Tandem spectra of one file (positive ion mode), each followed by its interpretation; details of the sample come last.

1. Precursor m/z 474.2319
211.0961  100 <C11H15O4+>, 143.0700  97 <C7H11O3+>, 113.0594  15 <C6H9O2+>, 229.1067  14 <C11H17O5+>, 439.1953  13 <C22H31O9+>, 371.1690  11 <C18H27O8+>, 87.0439  9 <C4H7O2+>, 85.0647  7 <C5H9O+>, 135.0801  6 <C9H11O+>
Annotation: Likely formula C22H32O10 ([M+NH4]+, ion C22H36NO10+). Class: Carboxylic acids and derivatives. Eluted at 4.7 min.
Ranked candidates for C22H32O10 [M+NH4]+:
C=C(C)C(=O)OCC(O)COC(=O)C1CCCCC1C(=O)OCC(O)COC(=O)C(=C)C, p=17%
C=C(C)C(=O)OCC(O)COC(=O)C1CCC(C(=O)OCC(O)COC(=O)C(=C)C)CC1, p=12%
C=C(C)C(=O)OCC(O)COC(=O)C(=C)CC(C)(C)C(=O)OCC(O)COC(=O)C(=C)C, p=9%
none of these, p=62%

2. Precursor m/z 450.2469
209.1169  100 <C12H17O3+>, 131.0701  98 <C6H11O3+>, 135.0801  71 <C9H11O+>, 113.0594  33 <C6H9O2+>, 179.1064  31 <C11H15O2+>, 173.0960  29 <C12H13O+>, 117.0543  22 <C5H9O3+>, 265.1425  21 <C15H21O4+>, 223.1322  16 <C13H19O3+>, 191.1066  9 <C12H15O2+>, 114.0629  9, 414.1109  4, 99.0438  4 <C5H7O2+>
Annotation: Likely formula C24H32O7 ([M+NH4]+, ion C24H36NO7+). Class: Benzene and substituted derivatives. Eluted at 3.9 min.
Ranked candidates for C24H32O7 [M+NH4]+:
CCC(=O)OCC(O)COc1ccc(C(C)(C)c2ccc(OCC(O)CO)cc2)cc1 (in silico), p=16%
CC(C)(c1ccc(OCC(O)COCC(O)CO)cc1)c1ccc(OCC2CO2)cc1, p=5%
none of these, p=79%

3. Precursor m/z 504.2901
113.0593  100 <C6H9O2+>, 129.0541  17 <C6H9O3+>, 255.1694  12 <C13H23N2O3+>
Annotation: Likely formula C23H38N2O9 ([M+NH4]+, ion C23H42N3O9+). Class: Carboxylic acids and derivatives. Eluted at 4.4 min.

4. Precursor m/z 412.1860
227.0830  100 <C12H16ClO2+ from *C(C)(C)c1ccc(OCC(O)CCl)cc1>, 135.0801  47 <C9H11O+>, 145.1220  40 <C8H17O2+>, 87.0803  26 <C5H11O+>, 209.1163  20 <C12H17O3+ from *C(C)(C)c1ccc(OCC(O)CO)cc1>, 203.1640  16 <C11H23O3+>, 217.1213  10 <C14H17O2+>, 395.2972  10, 117.0909  10 <C6H13O2+>, 113.0595  9 <C6H9O2+>, 143.1066  7 <C8H15O2+>, 175.0747  7 <C11H11O2+>, 85.0648  5 <C5H9O+>, 175.1325  5 <C9H19O3+>, 261.2063  4, 115.0750  4 <C6H11O2+>
Annotation: C21H27ClO5, seen as [M+NH4]+; assigned to CC(C)(c1ccc(OCC(O)CO)cc1)c1ccc(OCC(O)CCl)cc1. Class: Benzene and substituted derivatives. Eluted at 3.9 min.
Ranked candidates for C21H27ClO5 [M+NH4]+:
CC(C)(c1ccc(OCC(O)CO)cc1)c1ccc(OCC(O)CCl)cc1, p=95%
none of these, p=5%

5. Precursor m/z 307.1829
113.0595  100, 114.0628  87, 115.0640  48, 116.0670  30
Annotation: Unassigned. Eluted at 3.9 min.

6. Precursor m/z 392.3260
374.3159  100 <C23H40N3O+>, 95.0602  93 <C5H7N2+>, 112.0867  76 <C5H10N3+>, 392.3269  70 <C23H42N3O2+ precursor>, 113.0594  7 <C6H9O2+>, 356.3051  6 <C23H38N3+>
Annotation: Likely formula C23H41N3O2 ([M+H]+, ion C23H42N3O2+). Class: Fatty Acyls. Eluted at 4.1 min.

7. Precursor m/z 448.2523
113.0594  100 <C6H9O2+>, 123.0801  47 <C8H11O+>, 213.1116  21 <C11H17O4+>, 95.0853  18 <C7H11+>, 151.0750  14 <C9H11O2+>, 185.1168  11 <C10H17O3+>, 195.1010  7 <C11H15O3+>, 167.1064  6 <C10H15O2+>
Annotation: Likely formula C21H34O9 ([M+NH4]+, ion C21H38NO9+). Class: Carboxylic acids and derivatives. Eluted at 4.1 min.

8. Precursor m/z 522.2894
113.0594  100 <C6H9O2+>, 287.1479  31 <C14H23O6+>, 133.0856  20 <C6H13O3+>, 89.0595  16 <C4H9O2+>, 331.1740  6 <C16H27O7+>, 181.0855  6 <C10H13O3+>, 199.0960  5 <C10H15O4+>, 399.2005  4
Annotation: Likely formula C24H40O11 ([M+NH4]+, ion C24H44NO11+). Class: Carboxylic acids and derivatives. Eluted at 3.9 min.

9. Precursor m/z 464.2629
131.0699  100 <C6H11O3+>, 179.1062  63 <C11H15O2+>, 223.1324  58 <C13H19O3+>, 135.0800  57 <C9H11O+>, 265.1426  30 <C15H21O4+>, 113.0593  5 <C6H9O2+>
Annotation: Likely formula C25H34O7 ([M+NH4]+, ion C25H38NO7+). Class: Benzene and substituted derivatives. Eluted at 4.2 min.

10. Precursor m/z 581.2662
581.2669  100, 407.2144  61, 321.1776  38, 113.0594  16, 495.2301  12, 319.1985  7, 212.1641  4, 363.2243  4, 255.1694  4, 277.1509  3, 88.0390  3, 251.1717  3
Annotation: Unassigned. Eluted at 4.2 min.

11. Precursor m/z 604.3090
143.0699  100 <C7H11O3+>, 277.1425  15 <C16H21O4+>, 173.0957  13 <C12H13O+>, 135.0800  12 <C9H11O+>, 191.1061  6 <C12H15O2+>, 209.1167  6 <C12H17O3+>, 87.0439  5 <C4H7O2+>, 113.0594  4 <C6H9O2+>, 333.1686  4 <C19H25O5+>
Annotation: Likely formula C32H42O10 ([M+NH4]+, ion C32H46NO10+). Eluted at 4.7 min.
Ranked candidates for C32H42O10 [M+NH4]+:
C=C(C)C(=O)OCC(O)COCC(O)COc1ccc(C(C)(C)c2ccc(OCC(O)COC(=O)C(=C)C)cc2)cc1 (in silico), p=16%
none of these, p=84%

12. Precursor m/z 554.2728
128.0703  100 <C6H10NO2+>, 554.2737  55 <C31H40NO8+ precursor>, 100.0755  26 <C5H10NO+>, 508.2681  19 <C30H38NO6+>, 113.0594  12 <C6H9O2+>
Annotation: Formula only (level 4): C31H39NO8, [M+H]+. Eluted at 4.3 min.

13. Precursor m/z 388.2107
99.0438  100 <C5H7O2+>, 179.1062  55 <C11H15O2+>, 135.0800  20 <C9H11O+>, 233.1167  9 <C14H17O3+>
Annotation: The ion is C22H30NO5+. Class: Benzene and substituted derivatives. Eluted at 4.7 min.

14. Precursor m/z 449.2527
135.0801  100 <C9H11O+>, 223.1325  84 <C13H19O3+>, 179.1063  74 <C11H15O2+>, 267.1582  14 <C15H23O4+>, 129.0543  13 <C6H9O3+>, 89.0596  10, 113.0594  9 <C6H9O2+>, 210.1202  8, 107.0489  8 <C7H7O+>, 209.1168  8 <C12H17O3+>, 133.0857  6, 161.0959  6 <C11H13O+>, 130.0577  4, 136.0835  4
Annotation: Likely formula C25H36O7 ([M+H]+, ion C25H37O7+). Class: Benzene and substituted derivatives. Eluted at 3.9 min.
Ranked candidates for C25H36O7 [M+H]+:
CC(C)(c1ccc(OCCOCCO)cc1)c1ccc(OCCOCCOCCO)cc1 (in silico), p=14%
CC(C)(c1ccc(OCCOCCO)cc1)c1ccc(OCCOCCO)c(CCO)c1, p=7%
CC(C)(c1ccc(OCCO)cc1)c1ccc(OCCOCCOCCOCCO)cc1 (in silico), p=5%
none of these, p=74%

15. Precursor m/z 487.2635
113.0594  100 <C6H9O2+>, 129.0542  17 <C6H9O3+>, 255.1695  12 <C13H23N2O3+>
Annotation: The ion is C23H39N2O9+. Class: Carboxylic acids and derivatives. Eluted at 4.5 min.

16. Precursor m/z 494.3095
135.0801  100 <C9H11O+>, 223.1325  73 <C13H19O3+>, 224.1358  64, 268.1617  60, 267.1583  49 <C15H23O4+>, 136.0835  48, 89.0596  36, 133.0856  28, 179.1062  27 <C11H15O2+>, 180.1096  17, 161.0958  14 <C11H13O+>, 312.1877  9, 107.0489  9 <C7H7O+>, 162.0993  9, 134.0890  9, 90.0629  7, 311.1842  6 <C17H27O5+>, 133.0644  4 <C9H9O+>
Annotation: Likely formula C27H40O7 ([M+NH4]+, ion C27H44NO7+). Eluted at 3.9 min.

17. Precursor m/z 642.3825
311.1842  100 <C17H27O5+>, 89.0596  81 <C4H9O2+>, 355.2110  63 <C19H31O6+>, 267.1584  57 <C15H23O4+>, 161.0958  55 <C11H13O+>, 135.0801  51 <C9H11O+>, 133.0856  47 <C6H13O3+>, 205.1219  23 <C13H17O2+>, 223.1325  15 <C13H19O3+>, 121.0646  12 <C8H9O+>, 399.2373  12 <C21H35O7+>, 133.0645  11 <C9H9O+>, 177.1117  9 <C8H17O4+>, 87.0439  9 <C4H7O2+>, 187.1111  9 <C13H15O+>, 249.1485  7 <C15H21O3+>, 133.1003  7 <C10H13+>, 207.1373  6 <C13H19O2+>, 113.0592  5 <C6H9O2+>, 107.0488  5 <C7H7O+>, 105.0697  4 <C8H9+>, 269.1750  4 <C15H25O4+>, 179.1063  4 <C11H15O2+>, 131.0703  4 <C6H11O3+>
Annotation: Likely formula C33H52O11 ([M+NH4]+, ion C33H56NO11+). Eluted at 4.0 min.
Ranked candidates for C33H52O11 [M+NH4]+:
CC(C)(c1ccc(OCCOCCOCCOCCO)cc1)c1ccc(OCCOCCOCCOCCOCCO)cc1 (in silico), p=19%
none of these, p=81%

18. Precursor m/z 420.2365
87.0439  100 <C4H7O2+>, 135.0801  28 <C9H11O+>, 223.1325  26 <C13H19O3+>, 179.1063  23 <C11H15O2+>, 221.1168  15 <C13H17O3+>, 113.0594  4 <C6H9O2+>
Annotation: Likely formula C23H30O6 ([M+NH4]+, ion C23H34NO6+). Class: Benzene and substituted derivatives. Eluted at 4.4 min.
Ranked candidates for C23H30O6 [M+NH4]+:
CC(=O)OCCOc1ccc(C(C)(C)c2ccc(OCCOCCO)cc2)cc1 (in silico), p=13%
none of these, p=87%

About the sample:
Organism or sample type: Homo sapiens
Mass spectrometer: Q Exactive
Run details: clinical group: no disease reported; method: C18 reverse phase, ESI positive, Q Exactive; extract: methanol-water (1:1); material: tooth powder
Title: phase2 1000 teeth
MassIVE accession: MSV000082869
